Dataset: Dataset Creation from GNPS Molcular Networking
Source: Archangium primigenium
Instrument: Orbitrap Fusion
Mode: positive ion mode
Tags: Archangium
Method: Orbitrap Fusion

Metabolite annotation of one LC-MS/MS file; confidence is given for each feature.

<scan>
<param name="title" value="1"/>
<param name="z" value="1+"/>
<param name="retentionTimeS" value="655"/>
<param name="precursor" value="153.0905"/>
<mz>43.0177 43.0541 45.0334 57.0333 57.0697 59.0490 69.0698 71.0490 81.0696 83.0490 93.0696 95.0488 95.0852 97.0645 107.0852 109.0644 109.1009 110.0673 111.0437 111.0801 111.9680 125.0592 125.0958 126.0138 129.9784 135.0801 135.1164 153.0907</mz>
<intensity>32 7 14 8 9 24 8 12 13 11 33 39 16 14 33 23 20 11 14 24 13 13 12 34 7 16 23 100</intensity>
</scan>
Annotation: Likely formula C9H12O2 ([M+H]+, ion C9H13O2+). Estimated probability 0.94.
Peak formulas, by exact mass: 43.0177 C2H3O+ (C7H10O lost); 43.0541 C3H7+ (C6H6O2 lost); 45.0334 C2H5O+ (C7H8O lost); 57.0333 C3H5O+ (C6H8O lost); 57.0697 C4H9+ (C5H4O2 lost); 59.0490 C3H7O+ (C6H6O lost); 69.0698 C5H9+ (C4H4O2 lost); 71.0490 C4H7O+ (C5H6O lost); 81.0696 C6H9+ (C3H4O2 lost); 83.0490 C5H7O+ (C4H6O lost); 93.0696 C7H9+ (C2H4O2 lost); 95.0488 C6H7O+ (C3H6O lost); 95.0852 C7H11+ (C2H2O2 lost); 97.0645 C6H9O+ (C3H4O lost); 107.0852 C8H11+ (CH2O2 lost); 109.0644 C7H9O+ (C2H4O lost); 109.1009 C8H13+ (CO2 lost); 111.0437 C6H7O2+ (C3H6 lost); 111.0801 C7H11O+ (C2H2O lost); 125.0592 C7H9O2+ (C2H4 lost); 125.0958 C8H13O+ (CO lost); 135.0801 C9H11O+ (H2O lost); 153.0907 C9H13O2+ precursor

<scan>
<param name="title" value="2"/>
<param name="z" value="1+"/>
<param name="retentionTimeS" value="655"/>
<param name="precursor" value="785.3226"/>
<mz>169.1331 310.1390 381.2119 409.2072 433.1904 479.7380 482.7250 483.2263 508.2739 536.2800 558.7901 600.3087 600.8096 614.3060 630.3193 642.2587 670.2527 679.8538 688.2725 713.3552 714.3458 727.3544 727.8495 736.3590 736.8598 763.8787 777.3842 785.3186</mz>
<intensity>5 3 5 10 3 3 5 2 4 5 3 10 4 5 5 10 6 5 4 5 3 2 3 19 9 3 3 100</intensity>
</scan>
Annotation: Unknown.

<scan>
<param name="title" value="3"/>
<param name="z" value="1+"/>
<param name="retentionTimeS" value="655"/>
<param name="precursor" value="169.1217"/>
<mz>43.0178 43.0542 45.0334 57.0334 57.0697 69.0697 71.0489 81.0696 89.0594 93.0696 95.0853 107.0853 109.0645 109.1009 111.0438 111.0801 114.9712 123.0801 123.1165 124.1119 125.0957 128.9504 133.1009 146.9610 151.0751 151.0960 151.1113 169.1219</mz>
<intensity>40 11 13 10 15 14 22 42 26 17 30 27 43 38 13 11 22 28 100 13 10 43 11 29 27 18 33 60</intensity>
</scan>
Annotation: Likely formula C10H16O2 ([M+H]+, ion C10H17O2+). Estimated probability 0.99.
Peak formulas, by exact mass: 43.0178 C2H3O+ (C8H14O lost); 43.0542 C3H7+ (C7H10O2 lost); 45.0334 C2H5O+ (C8H12O lost); 57.0334 C3H5O+ (C7H12O lost); 57.0697 C4H9+ (C6H8O2 lost); 69.0697 C5H9+ (C5H8O2 lost); 71.0489 C4H7O+ (C6H10O lost); 81.0696 C6H9+ (C4H8O2 lost); 93.0696 C7H9+ (C3H8O2 lost); 95.0853 C7H11+ (C3H6O2 lost); 107.0853 C8H11+ (C2H6O2 lost); 109.0645 C7H9O+ (C3H8O lost); 109.1009 C8H13+ (C2H4O2 lost); 111.0438 C6H7O2+ (C4H10 lost); 111.0801 C7H11O+ (C3H6O lost); 123.0801 C8H11O+ (C2H6O lost); 123.1165 C9H15+ (CH2O2 lost); 125.0957 C8H13O+ (C2H4O lost); 133.1009 C10H13+ (2 H2O lost); 151.1113 C10H15O+ (H2O lost); 169.1219 C10H17O2+ precursor

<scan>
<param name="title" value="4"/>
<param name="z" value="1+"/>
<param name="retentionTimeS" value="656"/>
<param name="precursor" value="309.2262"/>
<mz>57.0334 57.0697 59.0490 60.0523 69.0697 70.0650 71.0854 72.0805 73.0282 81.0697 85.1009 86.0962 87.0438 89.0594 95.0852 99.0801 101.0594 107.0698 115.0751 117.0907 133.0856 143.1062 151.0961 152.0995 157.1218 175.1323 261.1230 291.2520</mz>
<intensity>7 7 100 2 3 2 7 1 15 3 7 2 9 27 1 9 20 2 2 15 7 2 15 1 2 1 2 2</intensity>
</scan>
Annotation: Likely formula C15H32O6 ([M+H]+, ion C15H33O6+). Estimated probability 0.96.
Peak formulas, by exact mass: 57.0334 C3H5O+; 57.0697 C4H9+; 59.0490 C3H7O+; 71.0854 C5H11+; 73.0282 C3H5O2+; 85.1009 C6H13+; 87.0438 C4H7O2+; 89.0594 C4H9O2+; 99.0801 C6H11O+; 101.0594 C5H9O2+; 117.0907 C6H13O2+ (C9H20O4 lost); 133.0856 C6H13O3+ (C9H20O3 lost); 151.0961 C6H15O4+ (C9H18O2 lost)

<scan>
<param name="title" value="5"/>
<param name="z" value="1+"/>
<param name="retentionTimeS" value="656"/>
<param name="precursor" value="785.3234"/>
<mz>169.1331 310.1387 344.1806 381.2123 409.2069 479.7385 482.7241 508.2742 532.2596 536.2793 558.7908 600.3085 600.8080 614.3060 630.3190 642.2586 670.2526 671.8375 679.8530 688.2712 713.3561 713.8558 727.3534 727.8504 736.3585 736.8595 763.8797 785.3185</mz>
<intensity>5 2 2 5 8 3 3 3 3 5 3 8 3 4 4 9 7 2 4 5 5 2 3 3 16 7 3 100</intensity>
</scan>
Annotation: No annotation.
